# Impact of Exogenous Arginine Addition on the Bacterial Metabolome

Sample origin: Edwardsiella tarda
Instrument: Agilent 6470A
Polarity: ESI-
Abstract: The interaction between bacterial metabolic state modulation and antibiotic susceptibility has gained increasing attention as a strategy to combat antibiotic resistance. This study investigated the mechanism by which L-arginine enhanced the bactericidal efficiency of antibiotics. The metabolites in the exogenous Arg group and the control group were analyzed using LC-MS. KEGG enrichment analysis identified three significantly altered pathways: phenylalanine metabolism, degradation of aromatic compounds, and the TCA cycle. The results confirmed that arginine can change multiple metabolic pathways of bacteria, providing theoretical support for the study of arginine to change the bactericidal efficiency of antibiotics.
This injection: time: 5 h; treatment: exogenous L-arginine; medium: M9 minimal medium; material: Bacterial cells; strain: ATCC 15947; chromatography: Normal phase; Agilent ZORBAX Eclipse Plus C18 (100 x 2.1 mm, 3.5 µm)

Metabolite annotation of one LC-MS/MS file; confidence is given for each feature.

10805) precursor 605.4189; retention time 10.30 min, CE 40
78.9578;211 [O3P-]
110.9839;51 [CH4O4P-]
112.9842;100
152.9947;191 [C3H6O5P-]
153.9971;24
199.1703;37
227.1748;41
227.2012;999 [C14H27O2-]
228.2036;31
248.9599;49
267.2328;65 [C17H31O2-]
268.2360;74
308.3796;21
316.9457;25
395.2227;60
422.2380;31
445.8370;25
561.3094;71
605.4181;131 [C32H62O8P- (precursor)]
Ion C32H62O8P-, likely [M-H]- of C32H63O8P; structure open. Class: Glycerophospholipids.
Structure candidates for C32H63O8P [M-H]-, most likely first: 30% CCCCCCCCCCCCCC(=O)OCC(COP(=O)(O)OC)OC(=O)CCCCCCCCCCCCC | 4% CCCCCCCCCCCCCC(=O)OCC(COP(=O)(O)CO)OC(=O)CCCCCCCCCCCCC | 3% CCCCCCCCCCCCCCC(=O)OC(COC(=O)CCCCCCCCCCCC)COP(=O)(O)OC | 3% CCCCCCCCCCCCCCCC(=O)OCC(COP(=O)(O)OC)OC(=O)CCCCCCCCCCC | 60% not listed

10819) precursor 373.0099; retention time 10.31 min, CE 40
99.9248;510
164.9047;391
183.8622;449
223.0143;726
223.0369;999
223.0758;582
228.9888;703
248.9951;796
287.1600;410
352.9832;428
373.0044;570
Not annotated.

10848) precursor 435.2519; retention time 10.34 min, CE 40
78.9578;88 [O3P-]
110.9839;62 [CH4O4P-]
167.0105;93 [C4H8O5P-]
185.0209;26
267.2331;999 [C17H31O2- (loss of C4H9O5P)]
268.2361;37
435.2514;319 [C21H40O7P- (precursor)]
Lipid LPA 18:1 (C21H41O7P, [M-H]-); chains and positions are not fixed.

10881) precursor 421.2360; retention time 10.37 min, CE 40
78.9578;263 [O3P-]
110.9840;51 [CH4O4P-]
152.9948;386 [C3H6O5P-]
167.0105;58 [C4H8O5P-]
185.0211;21
253.2171;999 [C16H29O2- (loss of C4H9O5P)]
254.2208;33
421.2356;366 [C20H38O7P- (precursor)]
Ion C20H38O7P-, likely [M-H]- of C20H39O7P; structure open. Class: Glycerophospholipids.
Structure candidates for C20H39O7P [M-H]-, most likely first: 17% CCCCCCC=CCCCCCCCC(=O)OCC(O)COP(=O)(O)OC (in silico) | 4% CCCCCCC=CCCCCCCCC(=O)OC(CO)COP(=O)(O)OC (in silico) | 79% not listed

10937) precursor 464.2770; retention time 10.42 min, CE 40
78.9578;109 [O3P-]
140.0107;29
196.0372;60
267.2327;999 [C17H31O2- (loss of C5H12NO5P)]
268.2365;48
464.2776;391 [C22H43NO7P- (precursor)]
[M-H]- of LPE 17:1, C22H44NO7P (rule-based lipid annotation).

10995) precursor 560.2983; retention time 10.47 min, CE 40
65.9348;44
66.9581;50
77.9185;45
78.9580;377 [O3P-]
152.9947;509 [C3H6O5P-]
169.0184;45
267.2330;999 [C17H31O2-]
277.2871;44 [C20H37-]
292.0589;215
295.2646;93 [C19H35O2-]
492.3170;52
560.3011;591 [C27H47NO9P- (precursor)]
Composition C27H47NO9P-; not identified further.

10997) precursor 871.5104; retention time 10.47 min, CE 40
60.9549;60
78.0014;60
78.9578;235 [O3P-]
126.0629;70
150.0136;61
152.9940;97 [C3H6O5P-]
158.1689;60
217.8410;793
267.2332;999
268.2393;70
315.9081;77
359.9933;66
367.3876;64
434.2881;65
435.2520;703
474.9658;66
545.8887;62
Composition C42H81O14P2-; not identified further. Class: Glycerophospholipids. Another ion of the same compound would help confirm this.

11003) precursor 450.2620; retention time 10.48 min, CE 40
78.9579;131 [O3P-]
92.9818;29
110.9743;41
140.0109;56 [C2H7NO4P-]
152.9946;29
165.1667;30
196.0374;58
214.0475;41
253.2172;999 [C16H29O2- (loss of C5H12NO5P)]
253.2391;20
253.2481;38
329.7939;28
450.2612;275 [C21H41NO7P- (precursor)]
lysophosphatidylethanolamine; LPE 16:1; C21H42NO7P; [M-H]-.

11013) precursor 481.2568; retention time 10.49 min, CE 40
60.9548;102
78.9579;134 [O3P-]
93.0099;101
109.0207;96
145.1666;119
152.9955;188 [C3H6O5P-]
253.2171;999 [C16H29O2-]
481.2592;516 [C22H42O9P- (precursor)]
Composition C22H42O9P-; not identified further. Class: Glycerophospholipids.

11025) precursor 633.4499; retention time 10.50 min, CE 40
78.9578;66 [O3P-]
110.9840;52 [CH4O4P-]
167.0111;27
227.2012;999 [C14H27O2-]
228.2047;26
255.2327;362 [C16H31O2-]
423.2520;38
633.4505;145 [C34H66O8P- (precursor)]
Composition C34H66O8P-; not identified further. Class: Glycerophospholipids.

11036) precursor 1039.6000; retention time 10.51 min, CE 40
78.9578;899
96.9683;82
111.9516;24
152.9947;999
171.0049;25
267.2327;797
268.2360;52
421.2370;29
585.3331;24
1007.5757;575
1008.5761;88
Not annotated.

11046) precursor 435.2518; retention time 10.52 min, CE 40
78.9578;89 [O3P-]
110.9840;71 [CH4O4P-]
167.0104;95 [C4H8O5P-]
185.0212;23
267.2329;999 [C17H31O2- (loss of C4H9O5P)]
268.2354;37
435.2514;359 [C21H40O7P- (precursor)]
Lipid LPA 18:1 (C21H41O7P, [M-H]-); chains and positions are not fixed.

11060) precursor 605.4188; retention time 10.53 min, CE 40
60.0231;34
78.9578;363 [O3P-]
110.9839;57 [CH4O4P-]
112.9845;240
143.1477;33
152.9946;332 [C3H6O5P-]
153.9983;54
180.9729;41
199.1695;44 [C12H23O2-]
217.0967;35
227.2010;999 [C14H27O2-]
227.2250;62
248.9611;84
267.2333;161 [C17H31O2-]
268.2368;125
274.2135;36
292.0587;36
510.3955;37
561.3057;142
605.4236;102
Ion C32H62O8P-, likely [M-H]- of C32H63O8P; structure open. Class: Glycerophospholipids.
Structure candidates for C32H63O8P [M-H]-, most likely first: 30% CCCCCCCCCCCCCC(=O)OCC(COP(=O)(O)OC)OC(=O)CCCCCCCCCCCCC | 4% CCCCCCCCCCCCCC(=O)OCC(COP(=O)(O)CO)OC(=O)CCCCCCCCCCCCC | 3% CCCCCCCCCCCCCCC(=O)OC(COC(=O)CCCCCCCCCCCC)COP(=O)(O)OC | 3% CCCCCCCCCCCCCCCC(=O)OCC(COP(=O)(O)OC)OC(=O)CCCCCCCCCCC | 60% not listed

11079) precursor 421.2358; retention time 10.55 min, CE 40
78.9578;284 [O3P-]
96.9681;22
110.9838;60 [CH4O4P-]
148.9556;31
152.9947;391 [C3H6O5P-]
167.0108;61 [C4H8O5P-]
185.0207;33
217.7774;36
217.8039;86
253.2171;999 [C16H29O2- (loss of C4H9O5P)]
254.2192;33
421.2355;378 [C20H38O7P- (precursor)]
Ion C20H38O7P-, likely [M-H]- of C20H39O7P; structure open. Class: Glycerophospholipids.
Structure candidates for C20H39O7P [M-H]-, most likely first: 17% CCCCCCC=CCCCCCCCC(=O)OCC(O)COP(=O)(O)OC (in silico) | 4% CCCCCCC=CCCCCCCCC(=O)OC(CO)COP(=O)(O)OC (in silico) | 79% not listed

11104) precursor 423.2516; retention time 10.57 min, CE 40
78.9578;90 [O3P-]
110.9841;63 [CH4O4P-]
167.0105;81 [C4H8O5P-]
185.0215;22
227.2008;32
255.2328;999 [C16H31O2- (loss of C4H9O5P)]
256.2364;50
423.2515;330 [C20H40O7P- (precursor)]
Composition C20H40O7P-; not identified further. Class: Glycerophospholipids.

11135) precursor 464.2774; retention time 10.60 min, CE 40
78.9578;108 [O3P-]
140.0109;29
196.0379;53
214.0481;26
221.9144;27
267.2328;999 [C17H31O2- (loss of C5H12NO5P)]
268.2358;44
296.2665;20
464.2778;384 [C22H43NO7P- (precursor)]
[M-H]- of LPE 17:1, C22H44NO7P (rule-based lipid annotation). The chain is known only by its carbons and double bonds.

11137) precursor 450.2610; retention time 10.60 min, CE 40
78.9578;115 [O3P-]
110.9745;58
152.9950;44 [C3H6O5P-]
196.0375;66
218.2477;312
232.8206;28
253.2171;999 [C16H29O2- (loss of C5H12NO5P)]
254.2205;37
281.2492;30
282.2527;184
450.2628;370 [C21H41NO7P- (precursor)]
Level 3: LPE 16:1 | C21H42NO7P | [M-H]-. Double-bond position and branching are not determined.

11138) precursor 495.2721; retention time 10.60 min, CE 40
78.9580;67 [O3P-]
86.9852;114
112.9843;331
116.9257;27
152.9947;215 [C3H6O5P-]
154.9729;109 [C2H4O6P-]
222.9606;152
264.0280;39
267.2328;999 [C17H31O2-]
288.8647;29
290.9486;229
331.8750;31
351.1186;30
358.9331;35
435.2520;52 [C21H40O7P- (loss of C2H4O2)]
495.2731;422 [C23H44O9P- (precursor)]
Composition C23H44O9P-; not identified further. Class: Glycerophospholipids.

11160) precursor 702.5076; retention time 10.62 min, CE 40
62.0025;44 [C4N-]
78.9577;204 [O3P-]
140.0105;56 [C2H7NO4P-]
152.9943;88 [C3H6O5P-]
158.9774;54
202.8556;38
227.2007;138 [C14H27O2-]
228.2042;125
255.2337;331 [C16H31O2-]
267.2327;999 [C17H31O2-]
268.2350;70
486.6810;41
621.1058;49
634.4597;83
643.5576;47
647.1844;47
702.5075;276 [C38H73NO8P- (precursor)]
Fragments are those of a phosphatidylethanolamine. Mass fits PE 16:0_17:1, C38H74NO8P, as [M-H]-.

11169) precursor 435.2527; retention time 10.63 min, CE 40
78.9578;89 [O3P-]
110.9840;65 [CH4O4P-]
167.0105;93 [C4H8O5P-]
185.0213;25
267.2329;999 [C17H31O2- (loss of C4H9O5P)]
268.2365;40
435.2515;341 [C21H40O7P- (precursor)]
Lipid LPA 18:1 (C21H41O7P, [M-H]-); chains and positions are not fixed.
